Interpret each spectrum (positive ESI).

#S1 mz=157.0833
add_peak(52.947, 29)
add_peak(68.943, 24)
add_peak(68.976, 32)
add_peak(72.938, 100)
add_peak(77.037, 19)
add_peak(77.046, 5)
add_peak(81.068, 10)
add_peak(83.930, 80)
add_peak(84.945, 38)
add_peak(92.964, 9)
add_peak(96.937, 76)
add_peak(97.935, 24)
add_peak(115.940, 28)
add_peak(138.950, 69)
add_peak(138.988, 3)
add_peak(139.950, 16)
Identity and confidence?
Not annotated.

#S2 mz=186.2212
add_peak(41.039, 13) [C3H5+]
add_peak(57.070, 83) [C4H9+]
add_peak(74.096, 33) [C4H12N+]
add_peak(83.927, 6)
add_peak(96.940, 9)
add_peak(128.141, 6)
add_peak(130.159, 91) [C8H20N+ (C4H8 lost)]
add_peak(132.892, 4)
add_peak(186.221, 100) [precursor]
Annotation?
The ion is C12H28N+. Likely class: Organonitrogen compounds.

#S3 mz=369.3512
add_peak(57.070, 25) [C4H9+]
add_peak(69.069, 12) [C5H9+]
add_peak(81.071, 33) [C6H9+]
add_peak(82.069, 13)
add_peak(83.086, 17) [C6H11+]
add_peak(95.086, 70) [C7H11+]
add_peak(97.103, 16)
add_peak(105.070, 11) [C8H9+]
add_peak(109.100, 42) [C8H13+]
add_peak(123.117, 46) [C9H15+]
add_peak(133.101, 15) [C10H13+]
add_peak(135.118, 24)
add_peak(137.130, 11)
add_peak(147.116, 68) [C11H15+]
add_peak(149.132, 39) [C11H17+]
add_peak(159.116, 23) [C12H15+]
add_peak(161.133, 69) [C12H17+]
add_peak(163.145, 14)
add_peak(165.160, 23)
add_peak(175.150, 23)
add_peak(189.162, 25)
add_peak(193.189, 25)
add_peak(203.177, 42)
add_peak(216.184, 10)
add_peak(217.193, 45)
add_peak(219.209, 21) [C16H27+]
add_peak(229.195, 13) [C17H25+]
add_peak(233.224, 20)
add_peak(243.195, 12)
add_peak(287.271, 25)
add_peak(288.273, 11)
add_peak(313.287, 11)
add_peak(322.812, 15)
add_peak(333.805, 13)
add_peak(351.286, 15)
add_peak(369.350, 100) [precursor]
What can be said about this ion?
The ion is C27H45+.
Chance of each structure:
  Cholesterol, CC(C)CCCC(C)C1CCC2C3CC=C4CC(O)CCC4(C)C3CCC12C as [M+H-H2O]+ (0.26)
  5alpha-cholest-7-en-3beta-ol, CC(C)CCCC(C)C1CCC2C3=CCC4CC(O)CCC4(C)C3CCC21C as [M+H-H2O]+ (0.10)
  CC(C)=CCCC(C)C1CCC2C3CC=C4CCCCC4(C)C3CCC12C as [M+H]+ (0.05)
  CC(C)CCCC(C)C1CCC2C3C(CCC12C)C1(C)CCC(O)CC12CC32 as [M+H-H2O]+ (0.03)
  not listed (0.56)

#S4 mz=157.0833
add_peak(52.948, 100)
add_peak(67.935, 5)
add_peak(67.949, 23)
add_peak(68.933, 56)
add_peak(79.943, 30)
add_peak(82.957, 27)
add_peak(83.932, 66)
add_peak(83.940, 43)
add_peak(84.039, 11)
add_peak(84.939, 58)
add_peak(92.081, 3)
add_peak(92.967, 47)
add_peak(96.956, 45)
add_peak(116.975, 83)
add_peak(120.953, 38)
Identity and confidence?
No annotation.

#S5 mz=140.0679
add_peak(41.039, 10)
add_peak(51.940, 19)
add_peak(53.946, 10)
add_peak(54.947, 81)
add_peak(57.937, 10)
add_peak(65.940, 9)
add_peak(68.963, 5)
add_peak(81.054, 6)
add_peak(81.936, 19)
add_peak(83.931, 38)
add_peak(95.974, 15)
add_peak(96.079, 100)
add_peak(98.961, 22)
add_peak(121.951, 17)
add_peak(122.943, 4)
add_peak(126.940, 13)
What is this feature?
Unassigned.

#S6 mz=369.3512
add_peak(57.070, 11) [C4H9+]
add_peak(69.069, 20) [C5H9+]
add_peak(81.070, 16) [C6H9+]
add_peak(83.084, 29)
add_peak(95.088, 14)
add_peak(97.102, 18)
add_peak(105.070, 13) [C8H9+]
add_peak(109.101, 34) [C8H13+]
add_peak(121.100, 17)
add_peak(123.117, 37) [C9H15+]
add_peak(133.082, 12)
add_peak(133.100, 20) [C10H13+]
add_peak(135.117, 43) [C10H15+]
add_peak(147.117, 68) [C11H15+]
add_peak(149.131, 14)
add_peak(151.148, 19) [C11H19+]
add_peak(161.132, 36) [C12H17+]
add_peak(165.162, 20)
add_peak(175.146, 22)
add_peak(177.163, 19) [C13H21+]
add_peak(187.146, 9)
add_peak(189.159, 12)
add_peak(190.166, 13)
add_peak(201.158, 8)
add_peak(215.178, 13) [C16H23+]
add_peak(217.195, 15) [C16H25+]
add_peak(233.224, 20)
add_peak(243.211, 10) [C18H27+]
add_peak(245.223, 19)
add_peak(247.241, 18) [C18H31+]
add_peak(259.242, 26) [C19H31+]
add_peak(271.110, 8)
add_peak(273.256, 9) [C20H33+ (C7H12 lost)]
add_peak(274.258, 15)
add_peak(329.270, 8)
add_peak(369.352, 100) [precursor]
Best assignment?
The ion is C27H45+.

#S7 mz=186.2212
add_peak(41.038, 8) [C3H5+]
add_peak(41.051, 3)
add_peak(55.933, 4)
add_peak(57.070, 25) [C4H9+]
add_peak(72.080, 14) [C4H10N+]
add_peak(74.096, 3) [C4H12N+]
add_peak(84.080, 8)
add_peak(130.159, 53) [C8H20N+ (C4H8 lost)]
add_peak(140.914, 9)
add_peak(141.067, 2)
add_peak(142.902, 4)
add_peak(186.221, 100) [precursor]
What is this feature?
The ion is C12H28N+. Likely class: Organonitrogen compounds.

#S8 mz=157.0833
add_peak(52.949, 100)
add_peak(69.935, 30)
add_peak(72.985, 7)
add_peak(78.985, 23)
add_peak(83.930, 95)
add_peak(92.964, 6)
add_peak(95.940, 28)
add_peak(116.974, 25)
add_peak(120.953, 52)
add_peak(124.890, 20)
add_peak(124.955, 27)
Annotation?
No annotation.

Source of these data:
Sample origin: Homo sapiens
MS platform: 6545 Q-TOF LC/MS
Title: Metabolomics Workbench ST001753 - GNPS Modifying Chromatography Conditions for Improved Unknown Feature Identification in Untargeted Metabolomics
